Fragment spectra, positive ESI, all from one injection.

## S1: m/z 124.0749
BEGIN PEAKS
50.016 [3]
51.022 [60] <C4H3+ (loss of C3H7NO)>
51.939 [23]
52.017 [7] <C3H2N+ (loss of C4H8O)>
52.999 [21]
53.038 [100] <C4H5+ (loss of C3H5NO)>
53.941 [22]
55.933 [8]
63.021 [17] <C5H3+ (loss of C2H7NO)>
64.024 [21]
78.033 [15] <C5H4N+ (loss of C2H6O)>
79.040 [14]
80.050 [40] <C5H6N+ (loss of C2H4O)>
81.054 [8]
END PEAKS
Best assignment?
C7H10NO+; most likely C7H9NO as [M+H]+. No structure assigned. (p = 0.95). Retention time: 0.5 min.
Candidates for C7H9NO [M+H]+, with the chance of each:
2-Amino-4-methylphenol, Cc1ccc(O)c(N)c1 0.06
4-amino-2-methylphenol, Cc1cc(N)ccc1O 0.06
other 0.88

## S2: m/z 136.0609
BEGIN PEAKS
51.010 [14]
51.023 [16]
53.012 [53] <C2HN2+ (loss of C3H5N3)>
55.028 [9] <C2H3N2+ (loss of C3H3N3)>
55.934 [23]
65.012 [100] <C3HN2+ (loss of C2H5N3)>
66.024 [13]
77.018 [15]
79.938 [2]
94.068 [10]
END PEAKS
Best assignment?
The ion is C5H6N5+. (p = 1.00). Retention time: 0.6 min.

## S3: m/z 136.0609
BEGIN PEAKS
52.031 [4]
53.013 [15] <C2HN2+ (loss of C3H5N3)>
55.029 [3]
55.934 [39]
56.931 [7]
56.963 [12]
63.023 [22]
65.013 [100] <C3HN2+ (loss of C2H5N3)>
66.023 [5]
67.027 [6]
77.010 [6]
81.937 [16]
92.032 [1]
END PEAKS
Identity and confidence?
The ion is C5H6N5+. (p = 1.00). Retention time: 0.6 min.

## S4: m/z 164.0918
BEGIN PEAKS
51.020 [23]
52.018 [23] <C3H2N+ (loss of C4H8N4)>
53.013 [46] <C2HN2+ (loss of C5H9N3)>
54.019 [21]
54.033 [31] <C3H4N+ (loss of C4H6N4)>
55.027 [10]
56.037 [11]
60.987 [6]
65.012 [18] <C3HN2+ (loss of C4H9N3)>
65.038 [13]
66.020 [100]
67.029 [19] <C3H3N2+ (loss of C4H7N3)>
77.009 [7]
77.039 [7]
78.033 [13] <C5H4N+ (loss of C2H6N4)>
80.046 [9]
81.044 [32] <C4H5N2+ (loss of C3H5N3)>
94.042 [6]
END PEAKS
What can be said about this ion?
C7H10N5+; most likely C7H9N5 as [M+H]+. No structure assigned. (p = 0.95). Retention time: 0.7 min.
Candidates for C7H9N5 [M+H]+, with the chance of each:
6-dimethylaminopurine, CN(C)c1ncnc2nc[nH]c12 0.25
other 0.75

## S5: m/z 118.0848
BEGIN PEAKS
50.011 [18]
51.025 [34]
53.002 [20] <C3HO+ (loss of C2H11NO)>
55.932 [17]
56.048 [53] <C3H6N+ (loss of C2H6O2)>
58.064 [100] <C3H8N+ (loss of C2H4O2)>
62.013 [30]
62.928 [7]
63.023 [17]
72.937 [14]
78.045 [21]
89.037 [9]
END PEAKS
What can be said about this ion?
The ion is C5H12NO2+. (p = 0.98). Retention time: 0.8 min.

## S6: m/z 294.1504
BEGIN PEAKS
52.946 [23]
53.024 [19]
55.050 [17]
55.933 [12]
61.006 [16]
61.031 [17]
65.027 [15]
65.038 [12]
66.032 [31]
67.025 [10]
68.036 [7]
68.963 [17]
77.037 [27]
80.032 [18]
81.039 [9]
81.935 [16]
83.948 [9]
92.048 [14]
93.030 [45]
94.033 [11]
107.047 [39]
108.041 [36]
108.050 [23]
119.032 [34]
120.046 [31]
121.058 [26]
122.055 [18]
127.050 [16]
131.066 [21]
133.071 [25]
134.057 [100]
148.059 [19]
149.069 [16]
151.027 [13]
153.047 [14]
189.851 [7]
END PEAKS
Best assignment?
No annotation. Retention time: 0.9 min.

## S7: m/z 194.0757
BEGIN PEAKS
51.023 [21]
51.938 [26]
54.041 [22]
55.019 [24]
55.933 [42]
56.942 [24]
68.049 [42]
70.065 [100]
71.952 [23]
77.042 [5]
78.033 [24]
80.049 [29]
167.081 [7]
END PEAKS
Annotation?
Unassigned. Retention time: 0.9 min.

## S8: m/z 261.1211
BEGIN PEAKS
51.023 [10] <C4H3+>
52.025 [4]
53.037 [3]
55.017 [8] <C3H3O+>
55.931 [5]
56.941 [6]
57.020 [6]
58.028 [6] <C2H4NO+>
65.039 [16] <C5H5+ (loss of C9H12N2O3)>
68.050 [5] <C4H6N+ (loss of C10H11NO3)>
70.064 [100] <C4H8N+ (loss of C10H9NO3)>
71.069 [11]
77.037 [100] <C6H5+ (loss of C8H12N2O3)>
78.043 [11]
79.054 [4]
80.050 [3]
82.064 [3]
90.032 [5]
91.052 [36]
92.054 [6]
95.044 [3]
96.040 [3]
97.073 [3]
103.060 [1]
107.048 [19] <C7H7O+ (loss of C7H10N2O2)>
108.049 [7]
109.037 [1]
110.033 [1]
113.067 [6]
115.051 [1]
117.062 [3]
131.060 [2]
153.061 [2]
165.051 [3]
173.105 [2]
190.057 [5]
END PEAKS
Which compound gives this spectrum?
[M+H]+ of C14H16N2O3: cyclo(tyrosyl-prolyl), O=C1NC(Cc2ccc(O)cc2)C(=O)N2CCCC12, or an isomer much like it. Class: Carboxylic acids and derivatives. (p = 0.91). Retention time: 1.0 min.
Candidates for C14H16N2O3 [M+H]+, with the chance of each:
cyclo(tyrosyl-prolyl), O=C1NC(Cc2ccc(O)cc2)C(=O)N2CCCC12 0.91
other 0.09

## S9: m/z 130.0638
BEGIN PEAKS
50.015 [33]
51.022 [100] <C4H3+ (loss of C5H5N)>
52.017 [10]
52.030 [4]
53.909 [1]
61.008 [3]
63.021 [16]
65.024 [2]
74.015 [6]
75.006 [6]
75.021 [5]
77.037 [9] <C6H5+ phenyl>
END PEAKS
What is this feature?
Quinoline, C9H7N, [M+H]+, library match (level 2). SMILES n1cccc2ccccc12. Compound class: Organoheterocyclic compounds > Quinolines and derivatives. Retention time: 1.1 min.

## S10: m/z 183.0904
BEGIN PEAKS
50.014 [3]
51.022 [37] <C4H3+ (loss of C8H8N2)>
61.006 [5]
63.023 [92] <C5H3+ (loss of C7H8N2)>
64.027 [8]
65.039 [100] <C5H5+ (loss of C7H6N2)>
66.038 [6]
67.039 [8]
69.042 [3]
74.014 [8]
75.021 [46]
76.026 [7]
77.037 [31] <C6H5+ (loss of C6H6N2)>
78.046 [8]
86.015 [3]
87.018 [27]
88.031 [25]
89.038 [83] <C7H5+ (loss of C5H6N2)>
90.043 [10]
99.017 [4]
100.026 [11]
101.039 [19] <C8H5+ (loss of C4H6N2)>
102.034 [4] <C7H4N+ (loss of C5H7N)>
113.038 [26] <C9H5+ (loss of C3H6N2)>
114.031 [7]
114.044 [24]
115.050 [35]
116.051 [9]
125.035 [4]
127.054 [7] <C10H7+ (loss of C2H4N2)>
128.046 [13]
139.032 [5]
140.048 [28] <C10H6N+ (loss of C2H5N)>
154.066 [7] <C11H8N+ (loss of CH3N)>
155.064 [3]
181.074 [4]
END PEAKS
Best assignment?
C12H11N2+; most likely C12H10N2 as [M+H]+. No structure assigned. (p = 0.91). Retention time: 1.2 min.

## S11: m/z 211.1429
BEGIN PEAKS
51.022 [13] <C4H3+ (loss of C7H16N2O2)>
54.033 [9] <C3H4N+ (loss of C8H15NO2)>
57.031 [11]
70.064 [100] <C4H8N+ (loss of C7H11NO2)>
71.067 [22]
72.070 [11]
91.048 [5]
97.039 [13] <C4H5N2O+ (loss of C7H14O)>
125.075 [8]
142.061 [7]
END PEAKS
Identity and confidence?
C11H19N2O2+; most likely C11H18N2O2 as [M+H]+. No structure assigned. Class: Carboxylic acids and derivatives. (p = 0.94). Retention time: 1.3 min.
Candidates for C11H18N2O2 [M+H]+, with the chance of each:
Cyclo(proline-leucine), CC(C)CC1NC(=O)C2CCCN2C1=O 0.49
other 0.51

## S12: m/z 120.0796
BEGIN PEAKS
50.002 [38] <C3N+ (loss of C5H10)>
51.009 [100]
51.927 [6]
52.016 [15]
55.919 [14]
63.005 [48]
64.952 [5]
65.020 [10]
73.997 [40]
END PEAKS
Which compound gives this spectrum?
The ion is C8H10N+. (p = 0.99). Retention time: 1.3 min.

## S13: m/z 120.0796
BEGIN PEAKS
50.003 [100] <C3N+ (loss of C5H10)>
51.010 [84]
52.011 [22]
53.030 [8]
62.000 [14]
65.023 [22]
72.989 [6]
73.994 [3]
91.030 [5]
END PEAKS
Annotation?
The ion is C8H10N+. (p = 0.99). Retention time: 1.4 min.

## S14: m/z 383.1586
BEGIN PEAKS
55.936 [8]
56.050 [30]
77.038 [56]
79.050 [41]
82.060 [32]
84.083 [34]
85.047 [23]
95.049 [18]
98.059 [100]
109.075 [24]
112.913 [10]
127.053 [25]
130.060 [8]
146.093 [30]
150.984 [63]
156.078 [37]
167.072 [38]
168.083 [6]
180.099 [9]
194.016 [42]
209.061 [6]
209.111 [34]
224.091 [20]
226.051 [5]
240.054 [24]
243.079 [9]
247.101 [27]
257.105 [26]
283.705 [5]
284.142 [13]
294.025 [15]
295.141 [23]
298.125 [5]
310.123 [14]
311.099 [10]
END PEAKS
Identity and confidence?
Not annotated. Retention time: 1.5 min.

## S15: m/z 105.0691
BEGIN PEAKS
50.014 [100]
51.022 [84] <C4H3+ (loss of C4H6)>
52.025 [22]
62.014 [14]
63.024 [9] <C5H3+ (loss of C3H6)>
74.014 [4]
END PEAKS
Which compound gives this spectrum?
The ion is C8H9+. (p = 1.00). Retention time: 1.5 min.

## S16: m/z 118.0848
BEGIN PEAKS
50.014 [13]
51.022 [100] <C4H3+ (loss of CH9NO2)>
52.029 [16]
53.935 [20]
58.064 [20] <C3H8N+ (loss of C2H4O2)>
59.925 [7]
62.929 [6]
63.024 [16]
78.036 [10]
END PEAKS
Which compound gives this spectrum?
The ion is C5H12NO2+. (p = 0.96). Retention time: 1.6 min.

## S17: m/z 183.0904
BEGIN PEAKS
50.015 [21]
51.022 [82] <C4H3+ (loss of C8H8N2)>
52.030 [31]
53.038 [48] <C4H5+ (loss of C8H6N2)>
62.015 [13]
63.022 [100] <C5H3+ (loss of C7H8N2)>
65.037 [21]
74.014 [15]
75.019 [14]
76.030 [14]
77.037 [64] <C6H5+ (loss of C6H6N2)>
78.033 [15] <C5H4N+ (loss of C7H7N)>
78.042 [14]
87.020 [12]
88.017 [29]
89.038 [65] <C7H5+ (loss of C5H6N2)>
90.032 [21] <C6H4N+ (loss of C6H7N)>
90.042 [18]
98.011 [12]
101.038 [15] <C8H5+ (loss of C4H6N2)>
102.043 [32]
113.038 [25] <C9H5+ (loss of C3H6N2)>
115.051 [23]
126.045 [29]
127.054 [28] <C10H7+ (loss of C2H4N2)>
128.045 [22]
137.038 [21]
138.046 [12]
139.051 [42]
140.050 [29] <C10H6N+ (loss of C2H5N)>
152.047 [20] <C11H6N+ (loss of CH5N)>
153.057 [22]
154.063 [35]
164.052 [14]
165.053 [17]
166.059 [14]
END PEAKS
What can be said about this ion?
C12H11N2+; most likely C12H10N2 as [M+H]+. No structure assigned. (p = 0.96). Retention time: 1.8 min.
Candidates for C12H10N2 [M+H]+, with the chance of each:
5,10-dihydrophenazine, c1ccc2c(c1)Nc1ccccc1N2 0.07
9H-carbazol-3-amine, Nc1ccc2[nH]c3ccccc3c2c1 0.05
other 0.88

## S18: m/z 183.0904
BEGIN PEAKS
51.022 [78] <C4H3+ (loss of C8H8N2)>
52.029 [15]
53.014 [16] <C2HN2+ (loss of C10H10)>
53.027 [7]
53.037 [20]
63.020 [65]
64.027 [17]
66.044 [9]
74.014 [18]
75.023 [16]
77.038 [100] <C6H5+ (loss of C6H6N2)>
78.038 [23]
80.050 [17] <C5H6N+ (loss of C7H5N)>
86.015 [37]
87.022 [27]
88.030 [30]
89.037 [50]
98.013 [6]
101.037 [26]
102.043 [32]
113.037 [56]
114.042 [14]
115.054 [19] <C9H7+ (loss of C3H4N2)>
118.073 [21]
126.044 [8]
127.053 [47] <C10H7+ (loss of C2H4N2)>
128.048 [46] <C9H6N+ (loss of C3H5N)>
130.064 [7] <C9H8N+ (loss of C3H3N)>
137.037 [15]
138.027 [10]
138.043 [13]
139.053 [24] <C11H7+ (loss of CH4N2)>
140.046 [50]
153.059 [15]
154.071 [8]
179.056 [18]
END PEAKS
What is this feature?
C12H11N2+; most likely C12H10N2 as [M+H]+. No structure assigned. (p = 0.97). Retention time: 1.8 min.
Candidates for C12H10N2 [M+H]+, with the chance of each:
5,10-dihydrophenazine, c1ccc2c(c1)Nc1ccccc1N2 0.07
9H-carbazol-3-amine, Nc1ccc2[nH]c3ccccc3c2c1 0.05
other 0.88

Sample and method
Sample origin: Antarctic bacteria
Acquired on: Agilent QTOF
Sample: medium: M2
Dataset: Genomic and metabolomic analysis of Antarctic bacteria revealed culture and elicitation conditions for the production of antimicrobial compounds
